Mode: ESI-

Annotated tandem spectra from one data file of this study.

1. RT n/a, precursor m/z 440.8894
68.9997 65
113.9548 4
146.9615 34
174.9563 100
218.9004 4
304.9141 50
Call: Unknown.

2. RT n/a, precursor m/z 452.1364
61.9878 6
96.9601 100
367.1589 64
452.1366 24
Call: Not annotated.

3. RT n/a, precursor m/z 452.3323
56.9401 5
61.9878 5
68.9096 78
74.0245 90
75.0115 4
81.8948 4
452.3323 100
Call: No confident match or formula.

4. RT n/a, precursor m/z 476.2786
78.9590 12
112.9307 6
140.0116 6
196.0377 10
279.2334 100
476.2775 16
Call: lysophosphatidylethanolamine; LPE 18:2; C23H44NO7P; [M-H]-.
Peak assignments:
  78.9590: O3P-
  140.0116: C2H7NO4P-
  196.0377: C5H11NO5P-
  279.2334: C18H31O2- loss of C5H12NO5P
  476.2775: C23H43NO7P- (precursor)

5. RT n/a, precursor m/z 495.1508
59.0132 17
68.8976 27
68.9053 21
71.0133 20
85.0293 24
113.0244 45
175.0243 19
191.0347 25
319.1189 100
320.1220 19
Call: C23H27O12-; most likely C23H28O12 as [M-H]-. No structure assigned. Likely class: Organooxygen compounds.
Candidates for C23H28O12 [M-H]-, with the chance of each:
  mycophenolic acid glucuronide, COc1c(C)c2c(c(OC3OC(C(=O)O)C(O)C(O)C3O)c1CC=C(C)CCC(=O)O)C(=O)OC2: 30%
  mycophenolic acid acyl glucuronide, COc1c(C)c2c(c(O)c1CC=C(C)CCC(=O)OC1OC(C(=O)O)C(O)C(O)C1O)C(=O)OC2: 23%
  other: 47%
Peak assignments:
  59.0132: C2H3O2-
  71.0133: C3H3O2-
  85.0293: C4H5O2-
  113.0244: C5H5O3-
  175.0243: C6H7O6-
  191.0347: C10H7O4-
  319.1189: C17H19O6- loss of C6H8O6

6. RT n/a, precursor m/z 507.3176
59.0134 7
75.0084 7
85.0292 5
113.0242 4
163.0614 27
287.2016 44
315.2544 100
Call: C25H47O10-; most likely C24H46O8 as [M+HCOO]-. No structure assigned.
Peak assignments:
  59.0134: C2H3O2-
  75.0084: C2H3O3-
  85.0292: C4H5O2-
  113.0242: C5H5O3-
  163.0614: C6H11O5-
  315.2544: C18H35O4- loss of C7H12O6

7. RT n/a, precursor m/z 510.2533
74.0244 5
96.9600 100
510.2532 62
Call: C26H40NO7S-; most likely C26H41NO7S as [M-H]-. No structure assigned. Likely class: Steroids and steroid derivatives.
Candidates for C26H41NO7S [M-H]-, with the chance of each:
  CC(CCC(=O)NCC(=O)O)C1CCC2C3CC=C4CC(OS(=O)(=O)O)CCC4(C)C3CCC12C: 49%
  other: 51%
Peak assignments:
  74.0244: C2H4NO2-
  96.9600: HO4S-
  510.2532: C26H40NO7S- (precursor)

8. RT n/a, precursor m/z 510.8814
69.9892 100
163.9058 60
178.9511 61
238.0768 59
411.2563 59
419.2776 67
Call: No annotation.

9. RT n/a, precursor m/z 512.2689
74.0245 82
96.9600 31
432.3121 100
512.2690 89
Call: Sulfoglycolithocholic acid, CC(CCC(=O)NCC(=O)O)C1CCC2C3CCC4CC(OS(=O)(=O)O)CCC4(C)C3CCC12C; C26H43NO7S, [M-H]-. No standard was run.
Candidates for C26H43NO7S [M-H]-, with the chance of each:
  Sulfoglycolithocholic acid, CC(CCC(=O)NCC(=O)O)C1CCC2C3CCC4CC(OS(=O)(=O)O)CCC4(C)C3CCC12C: 97%
  other: 3%
Peak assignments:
  74.0245: C2H4NO2- glycinate
  96.9600: HO4S- hydrogen sulfate
  432.3121: C26H42NO4- loss of SO3
  512.2690: C26H42NO7S- (precursor)

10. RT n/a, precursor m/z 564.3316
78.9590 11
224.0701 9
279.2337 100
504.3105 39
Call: lysophosphatidylcholine; LPC 18:2; C26H50NO7P; [M+HCOO]-.
Peak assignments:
  78.9590: O3P-
  224.0701: C7H15NO5P-
  279.2337: C18H31O2-
  504.3105: C25H47NO7P- loss of C2H4O2

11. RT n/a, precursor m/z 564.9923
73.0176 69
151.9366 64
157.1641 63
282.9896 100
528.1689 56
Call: No annotation.

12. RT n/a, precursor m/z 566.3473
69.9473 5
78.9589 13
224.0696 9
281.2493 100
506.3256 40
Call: lysophosphatidylcholine; LPC 18:1; C26H52NO7P; [M+HCOO]-. The chain is known only by its carbons and double bonds.
Peak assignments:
  78.9589: O3P-
  224.0696: C7H15NO5P-
  281.2493: C18H33O2-
  506.3256: C25H49NO7P- loss of C2H4O2

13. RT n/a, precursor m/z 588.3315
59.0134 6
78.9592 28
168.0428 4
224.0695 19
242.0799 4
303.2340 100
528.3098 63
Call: lysophosphatidylcholine; LPC 20:4; C28H50NO7P; [M+HCOO]-. The chain is known only by its carbons and double bonds.
Peak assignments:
  59.0134: C2H3O2-
  78.9592: O3P-
  168.0428: C4H11NO4P-
  224.0695: C7H15NO5P-
  242.0799: C7H17NO6P-
  528.3098: C27H47NO7P- loss of C2H4O2
